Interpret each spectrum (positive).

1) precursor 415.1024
415.1021 665 C21H19O9+ precursor, 397.0917 652 C21H17O8+ loss of H2O, 371.0761 999 C19H15O8+ loss of C2H4O, 351.0872 48 C20H15O6+ loss of CH2O2 + H2O, 325.0695 111, 301.0707 46 C16H13O6+, 297.0758 56 C17H13O5+, 297.0394 46 C16H9O6+, 243.0650 103 C14H11O4+, 217.0495 181 C12H9O4+, 207.0290 176 C10H7O5+, 189.0546 52 C11H9O3+, 179.0341 139 C9H7O4+, 177.0543 67 C10H9O3+, 163.0387 46 C9H7O3+, 153.0182 643 C7H5O4+, 147.0441 70 C9H7O2+, 137.0600 46 C8H9O2+, 123.0442 52 C7H7O2+, 107.0496 55 C7H7O+, 91.0548 68 C7H7+, 68.9979 151 C3HO2+
Annotation: Composition C21H19O9+; not identified further. Collision energy 27.5.

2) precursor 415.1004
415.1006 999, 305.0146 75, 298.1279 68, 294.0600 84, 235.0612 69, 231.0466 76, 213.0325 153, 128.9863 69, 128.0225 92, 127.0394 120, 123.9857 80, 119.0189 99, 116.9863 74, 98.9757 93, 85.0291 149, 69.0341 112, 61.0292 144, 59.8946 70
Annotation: Not annotated. Collision energy 27.5.

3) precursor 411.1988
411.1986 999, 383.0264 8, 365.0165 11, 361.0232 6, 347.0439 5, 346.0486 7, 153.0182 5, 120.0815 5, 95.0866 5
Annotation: Not annotated. Collision energy 27.5.

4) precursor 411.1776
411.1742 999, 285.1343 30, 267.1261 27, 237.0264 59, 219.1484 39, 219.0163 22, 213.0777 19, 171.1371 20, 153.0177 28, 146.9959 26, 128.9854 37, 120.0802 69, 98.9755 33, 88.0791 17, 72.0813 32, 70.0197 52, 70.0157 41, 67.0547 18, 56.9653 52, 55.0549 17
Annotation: No confident match or formula. Collision energy 27.5.

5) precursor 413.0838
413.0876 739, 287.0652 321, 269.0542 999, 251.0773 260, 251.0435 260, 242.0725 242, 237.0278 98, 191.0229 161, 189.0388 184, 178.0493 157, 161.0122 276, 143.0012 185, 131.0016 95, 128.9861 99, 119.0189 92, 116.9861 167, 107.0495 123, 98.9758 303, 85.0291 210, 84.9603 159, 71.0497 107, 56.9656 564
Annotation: No annotation. Collision energy 27.5.

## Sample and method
Study organism: Cheniella glauca
Instrument: Q Exactive
Data set: Reference metabolome of Cheniella glauca, several tissues, redundant spectra removed
